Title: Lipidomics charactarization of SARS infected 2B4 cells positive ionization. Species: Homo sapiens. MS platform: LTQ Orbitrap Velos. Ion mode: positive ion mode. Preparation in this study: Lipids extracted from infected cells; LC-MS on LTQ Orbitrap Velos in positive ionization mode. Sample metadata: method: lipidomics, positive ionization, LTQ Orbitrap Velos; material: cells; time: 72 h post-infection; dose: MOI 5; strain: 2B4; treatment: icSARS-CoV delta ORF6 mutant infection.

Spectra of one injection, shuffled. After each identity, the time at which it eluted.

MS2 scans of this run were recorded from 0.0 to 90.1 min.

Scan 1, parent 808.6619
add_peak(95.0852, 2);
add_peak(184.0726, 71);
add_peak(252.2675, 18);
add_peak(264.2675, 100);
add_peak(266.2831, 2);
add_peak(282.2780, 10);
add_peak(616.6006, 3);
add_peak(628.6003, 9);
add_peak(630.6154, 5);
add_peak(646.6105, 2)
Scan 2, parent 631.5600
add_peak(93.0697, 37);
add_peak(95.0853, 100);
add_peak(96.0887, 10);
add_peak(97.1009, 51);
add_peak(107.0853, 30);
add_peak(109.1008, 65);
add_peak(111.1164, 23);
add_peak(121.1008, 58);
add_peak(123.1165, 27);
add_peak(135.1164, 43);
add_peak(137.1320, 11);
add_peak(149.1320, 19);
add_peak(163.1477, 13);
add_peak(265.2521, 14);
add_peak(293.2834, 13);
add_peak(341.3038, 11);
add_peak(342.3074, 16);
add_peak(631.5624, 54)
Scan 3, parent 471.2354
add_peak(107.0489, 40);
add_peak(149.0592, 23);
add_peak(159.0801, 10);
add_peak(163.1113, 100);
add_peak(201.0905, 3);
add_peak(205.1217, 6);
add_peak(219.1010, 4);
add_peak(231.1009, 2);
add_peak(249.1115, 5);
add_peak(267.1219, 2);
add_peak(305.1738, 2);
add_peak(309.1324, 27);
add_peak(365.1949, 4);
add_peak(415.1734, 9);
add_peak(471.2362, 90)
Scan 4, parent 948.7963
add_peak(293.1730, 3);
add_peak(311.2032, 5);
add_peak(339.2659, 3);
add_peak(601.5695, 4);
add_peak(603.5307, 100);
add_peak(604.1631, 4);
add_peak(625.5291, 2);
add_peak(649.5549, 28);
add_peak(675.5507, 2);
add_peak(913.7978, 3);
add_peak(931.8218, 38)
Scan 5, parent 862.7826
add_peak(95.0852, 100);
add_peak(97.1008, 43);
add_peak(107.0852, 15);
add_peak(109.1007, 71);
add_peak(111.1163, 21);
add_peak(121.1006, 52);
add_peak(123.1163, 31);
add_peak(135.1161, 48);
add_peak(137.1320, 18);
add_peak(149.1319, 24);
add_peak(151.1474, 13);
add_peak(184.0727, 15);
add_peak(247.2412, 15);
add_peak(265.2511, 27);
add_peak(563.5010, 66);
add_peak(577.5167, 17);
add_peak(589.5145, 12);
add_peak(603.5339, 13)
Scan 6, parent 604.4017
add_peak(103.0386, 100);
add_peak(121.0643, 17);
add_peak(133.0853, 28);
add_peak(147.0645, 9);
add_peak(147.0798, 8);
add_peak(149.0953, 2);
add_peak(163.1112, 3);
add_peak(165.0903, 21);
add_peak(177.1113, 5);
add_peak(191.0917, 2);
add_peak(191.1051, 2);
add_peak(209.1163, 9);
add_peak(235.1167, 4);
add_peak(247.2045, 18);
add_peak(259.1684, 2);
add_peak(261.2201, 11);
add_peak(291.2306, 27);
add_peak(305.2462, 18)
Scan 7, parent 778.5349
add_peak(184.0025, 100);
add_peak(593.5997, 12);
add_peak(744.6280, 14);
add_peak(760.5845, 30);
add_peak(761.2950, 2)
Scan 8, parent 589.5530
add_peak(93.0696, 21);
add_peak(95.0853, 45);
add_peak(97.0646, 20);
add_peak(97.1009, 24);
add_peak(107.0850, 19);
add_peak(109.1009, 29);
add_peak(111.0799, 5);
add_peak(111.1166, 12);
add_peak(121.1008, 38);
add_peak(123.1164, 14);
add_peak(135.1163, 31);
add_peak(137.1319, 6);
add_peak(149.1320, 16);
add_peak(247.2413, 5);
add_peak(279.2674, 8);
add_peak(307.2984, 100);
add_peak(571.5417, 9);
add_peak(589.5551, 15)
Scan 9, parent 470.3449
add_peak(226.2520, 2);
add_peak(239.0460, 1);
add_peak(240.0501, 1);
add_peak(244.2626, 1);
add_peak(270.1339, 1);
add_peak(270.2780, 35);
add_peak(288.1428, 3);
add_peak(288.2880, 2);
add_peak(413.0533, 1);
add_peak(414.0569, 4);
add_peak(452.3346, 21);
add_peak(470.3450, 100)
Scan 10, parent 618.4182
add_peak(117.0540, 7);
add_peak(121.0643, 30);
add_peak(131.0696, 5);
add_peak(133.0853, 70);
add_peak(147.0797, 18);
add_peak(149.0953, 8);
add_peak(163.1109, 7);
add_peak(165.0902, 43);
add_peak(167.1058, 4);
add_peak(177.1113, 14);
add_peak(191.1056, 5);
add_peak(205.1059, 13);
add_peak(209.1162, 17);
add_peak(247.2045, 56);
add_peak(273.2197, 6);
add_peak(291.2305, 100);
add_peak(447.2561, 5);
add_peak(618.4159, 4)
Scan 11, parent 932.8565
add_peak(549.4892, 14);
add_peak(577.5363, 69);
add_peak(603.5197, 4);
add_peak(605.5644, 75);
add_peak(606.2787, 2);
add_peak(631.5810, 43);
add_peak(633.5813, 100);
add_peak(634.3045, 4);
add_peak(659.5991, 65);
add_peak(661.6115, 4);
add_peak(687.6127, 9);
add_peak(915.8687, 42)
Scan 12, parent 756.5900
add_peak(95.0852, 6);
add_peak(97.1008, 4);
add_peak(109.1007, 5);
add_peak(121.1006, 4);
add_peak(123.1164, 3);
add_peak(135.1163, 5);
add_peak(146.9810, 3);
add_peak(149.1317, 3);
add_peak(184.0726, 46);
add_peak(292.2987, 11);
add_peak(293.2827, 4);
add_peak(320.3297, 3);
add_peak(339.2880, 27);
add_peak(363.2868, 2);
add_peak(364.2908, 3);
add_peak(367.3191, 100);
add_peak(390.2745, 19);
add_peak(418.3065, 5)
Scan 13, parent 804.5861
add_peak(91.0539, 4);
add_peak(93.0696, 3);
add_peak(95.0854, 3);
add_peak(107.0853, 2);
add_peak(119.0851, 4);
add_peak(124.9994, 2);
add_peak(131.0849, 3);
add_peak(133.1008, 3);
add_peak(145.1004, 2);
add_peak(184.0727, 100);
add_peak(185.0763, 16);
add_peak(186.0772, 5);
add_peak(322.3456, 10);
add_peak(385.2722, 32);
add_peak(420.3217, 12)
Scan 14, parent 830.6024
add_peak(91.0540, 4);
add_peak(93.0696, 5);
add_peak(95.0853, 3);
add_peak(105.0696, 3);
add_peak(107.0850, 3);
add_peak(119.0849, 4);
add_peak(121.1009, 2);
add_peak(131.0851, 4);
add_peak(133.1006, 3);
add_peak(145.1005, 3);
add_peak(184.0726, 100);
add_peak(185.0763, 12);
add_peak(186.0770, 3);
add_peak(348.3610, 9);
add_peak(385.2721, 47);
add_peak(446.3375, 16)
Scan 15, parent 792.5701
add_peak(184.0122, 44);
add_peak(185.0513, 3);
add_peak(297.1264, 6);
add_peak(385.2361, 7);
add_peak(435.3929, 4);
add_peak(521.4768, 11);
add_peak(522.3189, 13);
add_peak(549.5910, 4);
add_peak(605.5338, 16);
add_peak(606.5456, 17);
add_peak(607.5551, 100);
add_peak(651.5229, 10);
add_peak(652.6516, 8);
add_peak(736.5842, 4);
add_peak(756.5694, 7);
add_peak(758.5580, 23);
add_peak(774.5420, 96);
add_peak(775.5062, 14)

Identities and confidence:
1 (808.6619): Fragments are those of a hexosylceramide. Mass fits HexCer 18:1;O2/24:2, C48H89NO8, as [M+H]+. Double-bond positions are not determined. Eluted at 53.0 min.
Fragment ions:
630.6154 C42H80NO2+ (loss of C6H10O6)
628.6003 C42H78NO2+ (loss of C6H12O6)
282.2780 C18H36NO+
264.2675 C18H34N+
252.2675 C17H34N+
2 (631.5600): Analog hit: DG 34:1 | [M+H-H2O]+ | delta +54.0470 | +C4H6. (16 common, 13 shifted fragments) Ion formula C41H75O4+. The scaffold is a hypothesis. Eluted at 28.2 min.
Fragment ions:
631.5624 C41H75O4+ (precursor)
293.2834 C20H37O+
265.2521 C18H33O+
163.1477 C12H19+
149.1320 C11H17+
137.1320 C10H17+
135.1164 C10H15+
123.1165 C9H15+
121.1008 C9H13+
111.1164 C8H15+
109.1008 C8H13+
107.0853 C8H11+
97.1009 C7H13+
95.0853 C7H11+
93.0697 C7H9+
3 (471.2354): Ion formula C27H35O7+; adduct and structure open. Eluted at 19.4 min.
Fragment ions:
471.2362 C27H35O7+ (precursor)
415.1734 C23H27O7+ (loss of C4H8)
309.1324 C16H21O6+ (loss of C11H14O)
249.1115 C14H17O4+
205.1217 C13H17O2+
163.1113 C11H15O+
159.0801 C11H11O+
149.0592 C9H9O2+
107.0489 C7H7O+
4 (948.7963): Ion formula probably C61H106NO6+. Eluted at 66.7 min.
Fragment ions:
649.5549 C44H73O3+
603.5307 C39H71O4+
601.5695 C44H73+
5 (862.7826): Lipid: TG 51:2 (C54H100O6, [M+NH4]+). Eluted at 68.1 min.
Fragment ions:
603.5339 C39H71O4+
589.5145 C38H69O4+
577.5167 C37H69O4+
563.5010 C36H67O4+
265.2511 C18H33O+
247.2412 C18H31+
151.1474 C11H19+
149.1319 C11H17+
137.1320 C10H17+
135.1161 C10H15+
123.1163 C9H15+
121.1006 C9H13+
111.1163 C8H15+
109.1007 C8H13+
107.0852 C8H11+
97.1008 C7H13+
95.0852 C7H11+
6 (604.4017): C31H58NO10+; most likely C31H54O10 as [M+NH4]+. No structure assigned. (p = 0.90). Eluted at 16.1 min.
Candidates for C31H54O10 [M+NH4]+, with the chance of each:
CCCCCCCCCc1ccc(OCCOCCOCCOCCOCCOCCOCCOCC(=O)O)cc1 52%
CCC(C)CCC(CC)c1ccc(OCCOCCOCCOCCOCCOCCOCCOCC(=O)O)cc1 6%
not listed 42%
Fragment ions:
305.2462 C20H33O2+
291.2306 C19H31O2+
261.2201 C18H29O+
247.2045 C17H27O+
209.1163 C12H17O3+
177.1113 C8H17O4+
165.0903 C10H13O2+
147.0798 C10H11O+
147.0645 C6H11O4+
133.0853 C6H13O3+
121.0643 C8H9O+
103.0386 C4H7O3+
7 (778.5349): Lipid PC 36:6 (C44H76NO8P, [M+H]+); chains and positions are not fixed. Eluted at 31.2 min.
Fragment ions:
593.5997 C43H77+ (loss of CNO8P)
8 (589.5530): Ion formula C39H73O3+; adduct and structure open. (p = 0.99). Eluted at 53.2 min.
Fragment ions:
589.5551 C39H73O3+ (precursor)
571.5417 C39H71O2+ (loss of H2O)
307.2984 C21H39O+
279.2674 C19H35O+
247.2413 C18H31+
149.1320 C11H17+
137.1319 C10H17+
135.1163 C10H15+
123.1164 C9H15+
121.1008 C9H13+
111.1166 C8H15+
111.0799 C7H11O+
109.1009 C8H13+
107.0850 C8H11+
97.1009 C7H13+
97.0646 C6H9O+
95.0853 C7H11+
93.0696 C7H9+
9 (470.3449): Level 4: C26H47NO6 | [M+H]+. Eluted at 19.7 min.
Fragment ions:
470.3450 C26H48NO6+ (precursor)
452.3346 C26H46NO5+ (loss of H2O)
288.2880 C17H38NO2+ (loss of C9H10O4)
288.1428 C13H22NO6+ (loss of C13H26)
270.2780 C17H36NO+
226.2520 C15H32N+
10 (618.4182): C32H60NO10+; most likely C32H56O10 as [M+NH4]+. No structure assigned. Likely class: Benzene and substituted derivatives. (p = 0.92). Eluted at 15.8 min.
Candidates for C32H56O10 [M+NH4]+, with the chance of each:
CCCCCCCCCc1ccc(OCCOCCOCCOCCOCCOCCOCCOCCC(=O)O)cc1 48%
CCCCCCCCCc1ccc(OCCOCCOCCOCCOCCOCCOCCOCC(=O)OC)cc1 6%
not listed 46%
Fragment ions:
618.4159 C32H60NO10+ (precursor)
447.2561 C22H39O9+ (loss of C10H21NO)
291.2305 C19H31O2+
273.2197 C19H29O+
247.2045 C17H27O+
209.1162 C12H17O3+
205.1059 C9H17O5+
191.1056 C12H15O2+
177.1113 C8H17O4+
167.1058 C10H15O2+
165.0902 C10H13O2+
163.1109 C11H15O+
149.0953 C10H13O+
147.0797 C10H11O+
133.0853 C6H13O3+
131.0696 C6H11O3+
121.0643 C8H9O+
117.0540 C5H9O3+
11 (932.8565): Lipid: TG 56:2 (C59H110O6, [M+NH4]+). Eluted at 71.3 min.
Fragment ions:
661.6115 C43H81O4+
633.5813 C41H77O4+
12 (756.5900): Ion formula C43H83NO7P+; adduct and structure open. Likely class: Glycerophospholipids. Eluted at 52.6 min.
Fragment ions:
418.3065 C22H45NO4P+
390.2745 C20H41NO4P+
367.3191 C23H43O3+
339.2880 C21H39O3+
293.2827 C20H37O+
292.2987 C20H38N+
184.0726 C5H15NO4P+
135.1163 C10H15+
121.1006 C9H13+
109.1007 C8H13+
95.0852 C7H11+
13 (804.5861): Ion formula C47H83NO7P+; adduct and structure open. Likely class: Glycerophospholipids. Eluted at 52.5 min.
Fragment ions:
420.3217 C22H47NO4P+
385.2722 C25H37O3+
322.3456 C22H44N+
184.0727 C5H15NO4P+
14 (830.6024): Ion formula C49H85NO7P+; adduct and structure open. Eluted at 52.4 min.
Fragment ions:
446.3375 C24H49NO4P+
385.2721 C25H37O3+
348.3610 C24H46N+
184.0726 C5H15NO4P+
93.0696 C7H9+
15 (792.5701): Lipid PS 36:0 (C42H82NO10P, [M+H]+); chains and positions are not fixed. Eluted at 26.4 min.
Fragment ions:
605.5338 C35H73O7+ (loss of C7H10NO3P)
522.3189 C25H49NO8P+
385.2361 C24H33O4+
297.1264 C22H17O+
